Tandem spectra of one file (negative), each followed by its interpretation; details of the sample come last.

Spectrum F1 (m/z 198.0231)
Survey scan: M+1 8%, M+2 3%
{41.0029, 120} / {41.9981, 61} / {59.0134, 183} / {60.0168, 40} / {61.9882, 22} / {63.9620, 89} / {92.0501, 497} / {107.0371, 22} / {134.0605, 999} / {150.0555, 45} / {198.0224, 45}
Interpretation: Ion formula C8H8NO3S-; adduct and structure open. Class: Benzene and substituted derivatives. Confidence 1.00. tR 1.2 min. Energy setting: 35.
Annotated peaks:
  41.0029: C2HO- (C6H7NO2S lost)
  41.9981: CNO- (C7H8O2S lost)
  59.0134: C2H3O2- (C6H5NOS lost)
  92.0501: C6H6N- (C2H2O3S lost)
  134.0605: C8H8NO- (O2S lost)
  150.0555: C8H8NO2- (OS lost)
  198.0224: C8H8NO3S- precursor

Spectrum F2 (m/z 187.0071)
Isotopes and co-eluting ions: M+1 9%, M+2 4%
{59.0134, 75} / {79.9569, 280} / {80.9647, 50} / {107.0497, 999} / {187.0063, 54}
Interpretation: Ion C7H7O4S-, likely [M-H]- of C7H8O4S; structure open. Class: Organic sulfuric acids and derivatives. Confidence 1.00. tR 1.3 min. Energy setting: 35.
Structure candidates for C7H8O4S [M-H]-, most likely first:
  p-Cresol sulfate, Cc1ccc(OS(=O)(=O)O)cc1 47%
  o-cresol sulfate, Cc1ccccc1OS(=O)(=O)O 5%
  something else 48%
Annotated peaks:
  59.0134: C2H3O2- (C5H4O2S lost)
  80.9647: HO3S- (C7H6O lost)
  107.0497: C7H7O- (SO3 lost)
  187.0063: C7H7O4S- precursor

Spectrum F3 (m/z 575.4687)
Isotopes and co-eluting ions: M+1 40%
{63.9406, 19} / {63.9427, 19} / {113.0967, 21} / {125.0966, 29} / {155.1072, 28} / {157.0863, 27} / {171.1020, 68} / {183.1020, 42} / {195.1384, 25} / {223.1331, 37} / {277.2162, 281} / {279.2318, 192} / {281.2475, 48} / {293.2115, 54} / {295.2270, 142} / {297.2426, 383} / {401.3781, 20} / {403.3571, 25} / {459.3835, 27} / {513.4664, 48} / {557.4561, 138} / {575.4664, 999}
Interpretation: Ion formula C36H63O5-; adduct and structure open. Class: Fatty Acyls. Confidence 0.99. tR 1.3 min. Energy setting: 35.
Annotated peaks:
  113.0967: C7H13O-
  125.0966: C8H13O-
  155.1072: C9H15O2-
  157.0863: C8H13O3-
  171.1020: C9H15O3-
  183.1020: C10H15O3-
  195.1384: C12H19O2-
  223.1331: C13H19O3-
  277.2162: C18H29O2-
  279.2318: C18H31O2-
  281.2475: C18H33O2-
  293.2115: C18H29O3-
  295.2270: C18H31O3-
  297.2426: C18H33O3-
  401.3781: C28H49O- (C8H14O4 lost)
  403.3571: C27H47O2- (C9H16O3 lost)
  459.3835: C30H51O3- (C6H12O2 lost)
  513.4664: C35H61O2- (CH2O3 lost)
  557.4561: C36H61O4- (H2O lost)
  575.4664: C36H63O5- precursor

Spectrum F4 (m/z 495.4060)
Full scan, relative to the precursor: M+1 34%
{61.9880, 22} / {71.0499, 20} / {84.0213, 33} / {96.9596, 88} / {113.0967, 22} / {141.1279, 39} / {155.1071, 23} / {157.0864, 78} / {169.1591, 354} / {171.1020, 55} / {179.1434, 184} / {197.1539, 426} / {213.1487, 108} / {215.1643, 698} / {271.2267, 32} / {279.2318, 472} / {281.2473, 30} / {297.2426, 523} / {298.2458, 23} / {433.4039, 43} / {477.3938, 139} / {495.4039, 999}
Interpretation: Ion formula C30H55O5-; adduct and structure open. Confidence 1.00. tR 1.3 min. Energy setting: 35.
Annotated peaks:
  141.1279: C9H17O-
  157.0864: C8H13O3-
  169.1591: C11H21O-
  171.1020: C9H15O3-
  179.1434: C12H19O-
  197.1539: C12H21O2-
  213.1487: C12H21O3-
  215.1643: C12H23O3-
  271.2267: C16H31O3-
  279.2318: C18H31O2-
  281.2473: C18H33O2-
  297.2426: C18H33O3- (C12H22O2 lost)
  433.4039: C29H53O2- (CH2O3 lost)
  477.3938: C30H53O4- (H2O lost)
  495.4039: C30H55O5- precursor

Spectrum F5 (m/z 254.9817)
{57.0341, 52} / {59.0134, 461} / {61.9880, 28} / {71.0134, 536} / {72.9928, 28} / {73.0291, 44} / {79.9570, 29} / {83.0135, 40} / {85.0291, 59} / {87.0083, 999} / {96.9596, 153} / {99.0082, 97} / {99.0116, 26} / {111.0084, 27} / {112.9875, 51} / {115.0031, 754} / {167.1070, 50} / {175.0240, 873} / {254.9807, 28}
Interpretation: Ion C6H7O9S-, likely [M-H]- of C6H8O9S; structure open. Confidence 0.96. tR 1.3 min. Energy setting: 35.
Structure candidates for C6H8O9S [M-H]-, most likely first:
  ascorbic acid 2-sulfate, O=C1OC(C(O)CO)C(O)=C1OS(=O)(=O)O 43%
  Ascorbic acid 3-sulfate, O=C1OC(C(O)CO)C(OS(=O)(=O)O)=C1O 20%
  something else 37%
Annotated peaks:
  57.0341: C3H5O- (C3H2O8S lost)
  59.0134: C2H3O2- (C4H4O7S lost)
  71.0134: C3H3O2- (C3H4O7S lost)
  73.0291: C3H5O2- (C3H2O7S lost)
  83.0135: C4H3O2- (C2H4O7S lost)
  85.0291: C4H5O2- (C2H2O7S lost)
  87.0083: C3H3O3- (C3H4O6S lost)
  96.9596: HO4S- (C6H6O5 lost)
  99.0082: C4H3O3- (C2H4O6S lost)
  112.9875: C4HO4- (C2H6O5S lost)
  115.0031: C4H3O4- (C2H4O5S lost)
  175.0240: C6H7O6- (SO3 lost)
  254.9807: C6H7O9S- precursor

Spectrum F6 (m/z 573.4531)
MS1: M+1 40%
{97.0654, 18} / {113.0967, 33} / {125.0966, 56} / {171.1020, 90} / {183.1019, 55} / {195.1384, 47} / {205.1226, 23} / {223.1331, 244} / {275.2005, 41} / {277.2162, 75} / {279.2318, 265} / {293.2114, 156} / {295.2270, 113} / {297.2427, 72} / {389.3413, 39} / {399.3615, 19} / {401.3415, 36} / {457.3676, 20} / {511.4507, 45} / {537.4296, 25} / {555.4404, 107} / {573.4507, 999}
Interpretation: Ion formula C36H61O5-; adduct and structure open. Confidence 0.99. tR 1.3 min. Energy setting: 35.
Annotated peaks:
  97.0654: C6H9O-
  113.0967: C7H13O-
  125.0966: C8H13O-
  171.1020: C9H15O3-
  183.1019: C10H15O3-
  195.1384: C12H19O2-
  205.1226: C13H17O2-
  223.1331: C13H19O3-
  275.2005: C18H27O2-
  277.2162: C18H29O2-
  279.2318: C18H31O2-
  293.2114: C18H29O3-
  295.2270: C18H31O3-
  297.2427: C18H33O3-
  389.3413: C26H45O2- (C10H16O3 lost)
  399.3615: C28H47O- (C8H14O4 lost)
  401.3415: C27H45O2- (C9H16O3 lost)
  457.3676: C30H49O3- (C6H12O2 lost)
  511.4507: C35H59O2- (CH2O3 lost)
  537.4296: C36H57O3- (2 H2O lost)
  555.4404: C36H59O4- (H2O lost)
  573.4507: C36H61O5- precursor

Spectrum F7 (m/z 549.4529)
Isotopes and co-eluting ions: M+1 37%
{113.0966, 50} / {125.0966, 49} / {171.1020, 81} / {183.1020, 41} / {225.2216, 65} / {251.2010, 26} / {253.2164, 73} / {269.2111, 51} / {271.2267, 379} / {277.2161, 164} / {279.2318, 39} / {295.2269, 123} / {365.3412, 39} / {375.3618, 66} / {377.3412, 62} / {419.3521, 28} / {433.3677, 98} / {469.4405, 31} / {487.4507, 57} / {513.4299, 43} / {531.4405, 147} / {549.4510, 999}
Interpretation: Ion C34H61O5-, likely [M-H]- of C34H62O5; structure open. Confidence 0.95. tR 1.3 min. Energy setting: 35.
Annotated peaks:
  113.0966: C7H13O-
  125.0966: C8H13O-
  171.1020: C9H15O3-
  183.1020: C10H15O3-
  225.2216: C15H29O-
  251.2010: C16H27O2-
  253.2164: C16H29O2-
  269.2111: C16H29O3-
  271.2267: C16H31O3-
  277.2161: C18H29O2-
  279.2318: C18H31O2-
  295.2269: C18H31O3-
  365.3412: C24H45O2- (C10H16O3 lost)
  375.3618: C26H47O- (C8H14O4 lost)
  377.3412: C25H45O2- (C9H16O3 lost)
  419.3521: C27H47O3- (C7H14O2 lost)
  433.3677: C28H49O3- (C6H12O2 lost)
  469.4405: C33H57O- (CH4O4 lost)
  487.4507: C33H59O2- (CH2O3 lost)
  513.4299: C34H57O3- (2 H2O lost)
  531.4405: C34H59O4- (H2O lost)
  549.4510: C34H61O5- precursor

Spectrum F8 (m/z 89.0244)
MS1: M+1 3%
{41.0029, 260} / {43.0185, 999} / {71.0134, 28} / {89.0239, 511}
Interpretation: Ion formula C3H5O3-; adduct and structure open. Confidence 1.00. tR 1.3 min. Energy setting: 35.
Annotated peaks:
  41.0029: C2HO- (CH4O2 lost)
  43.0185: C2H3O- (CH2O2 lost)
  89.0239: C3H5O3- precursor

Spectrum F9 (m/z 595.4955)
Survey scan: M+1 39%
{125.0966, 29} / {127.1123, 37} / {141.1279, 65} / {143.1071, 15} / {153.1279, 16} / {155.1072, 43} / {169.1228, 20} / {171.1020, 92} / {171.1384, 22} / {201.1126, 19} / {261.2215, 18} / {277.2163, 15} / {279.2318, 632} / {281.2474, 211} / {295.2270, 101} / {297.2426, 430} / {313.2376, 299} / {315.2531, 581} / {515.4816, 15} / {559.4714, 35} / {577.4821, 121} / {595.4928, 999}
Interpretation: Ion formula C36H67O6-; adduct and structure open. Class: Fatty Acyls. Confidence 0.98. tR 1.3 min. Energy setting: 35.
Annotated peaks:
  125.0966: C8H13O-
  127.1123: C8H15O-
  141.1279: C9H17O-
  155.1072: C9H15O2-
  171.1020: C9H15O3-
  279.2318: C18H31O2-
  281.2474: C18H33O2-
  295.2270: C18H31O3-
  297.2426: C18H33O3-
  313.2376: C18H33O4-
  315.2531: C18H35O4-
  559.4714: C36H63O4- (2 H2O lost)
  577.4821: C36H65O5- (H2O lost)
  595.4928: C36H67O6- precursor

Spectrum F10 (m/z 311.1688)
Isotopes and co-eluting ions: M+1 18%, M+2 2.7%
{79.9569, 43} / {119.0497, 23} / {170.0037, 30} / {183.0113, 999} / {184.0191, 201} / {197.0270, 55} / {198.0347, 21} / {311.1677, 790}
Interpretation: Ion C17H27O3S-, likely [M-H]- of C17H28O3S; structure open. Confidence 0.99. tR 1.3 min. Energy setting: 35.
Structure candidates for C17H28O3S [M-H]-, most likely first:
  4-undecan-3-ylbenzenesulfonic acid, CCCCCCCCC(CC)c1ccc(S(=O)(=O)O)cc1 13%
  4-undecan-6-ylbenzenesulfonic acid, CCCCCC(CCCCC)c1ccc(S(=O)(=O)O)cc1 11%
  C11-LAS, CCCCCCC(CCCC)c1ccc(S(=O)(=O)O)cc1 7%
  4-undecan-2-ylbenzenesulfonic acid, CCCCCCCCCC(C)c1ccc(S(=O)(=O)O)cc1 7%
  something else 62%
Annotated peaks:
  183.0113: C8H7O3S- (C9H20 lost)
  184.0191: C8H8O3S-•
  197.0270: C9H9O3S- (C8H18 lost)
  311.1677: C17H27O3S- precursor

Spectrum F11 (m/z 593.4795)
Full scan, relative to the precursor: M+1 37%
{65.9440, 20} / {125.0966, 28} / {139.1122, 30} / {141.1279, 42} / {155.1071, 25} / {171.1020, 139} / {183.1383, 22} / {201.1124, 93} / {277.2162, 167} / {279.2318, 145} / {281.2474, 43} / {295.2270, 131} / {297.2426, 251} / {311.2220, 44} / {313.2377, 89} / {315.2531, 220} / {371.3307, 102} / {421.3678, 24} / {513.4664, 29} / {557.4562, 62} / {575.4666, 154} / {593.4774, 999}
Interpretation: Ion C36H65O6-, likely [M-H]- of C36H66O6; structure open. Class: Fatty Acyls. Confidence 0.93. tR 1.3 min. Energy setting: 35.
Annotated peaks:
  125.0966: C8H13O-
  139.1122: C9H15O-
  141.1279: C9H17O-
  155.1071: C9H15O2-
  171.1020: C9H15O3-
  183.1383: C11H19O2-
  201.1124: C10H17O4-
  277.2162: C18H29O2-
  279.2318: C18H31O2-
  281.2474: C18H33O2-
  295.2270: C18H31O3-
  297.2426: C18H33O3-
  311.2220: C18H31O4-
  313.2377: C18H33O4-
  315.2531: C18H35O4-
  371.3307: C26H43O-
  421.3678: C27H49O3- (C9H16O3 lost)
  513.4664: C35H61O2- (CH4O4 lost)
  557.4562: C36H61O4- (2 H2O lost)
  575.4666: C36H63O5- (H2O lost)
  593.4774: C36H65O6- precursor

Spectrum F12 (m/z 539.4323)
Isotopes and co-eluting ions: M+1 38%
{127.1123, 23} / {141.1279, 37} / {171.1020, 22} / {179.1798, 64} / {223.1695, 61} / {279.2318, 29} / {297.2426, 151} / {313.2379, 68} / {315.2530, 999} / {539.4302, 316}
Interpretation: Ion formula C32H59O6-; adduct and structure open. Class: Fatty Acyls. Confidence 0.99. tR 1.3 min. Energy setting: 35.
Annotated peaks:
  179.1798: C13H23-
  223.1695: C14H23O2-
  297.2426: C18H33O3-
  313.2379: C18H33O4-
  315.2530: C18H35O4-
  539.4302: C32H59O6- precursor

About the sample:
Source: Homo sapiens
Instrument: Thermo Orbitrap Fusion Lumos Tribrid
Study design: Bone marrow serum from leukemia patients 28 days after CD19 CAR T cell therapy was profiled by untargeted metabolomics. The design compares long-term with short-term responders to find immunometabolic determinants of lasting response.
Method: HILIC negative
Time: day 28 after CAR T infusion
Treatment: CD19 CAR T cell therapy
Clinical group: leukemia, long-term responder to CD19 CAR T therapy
Material: bone marrow serum
Study: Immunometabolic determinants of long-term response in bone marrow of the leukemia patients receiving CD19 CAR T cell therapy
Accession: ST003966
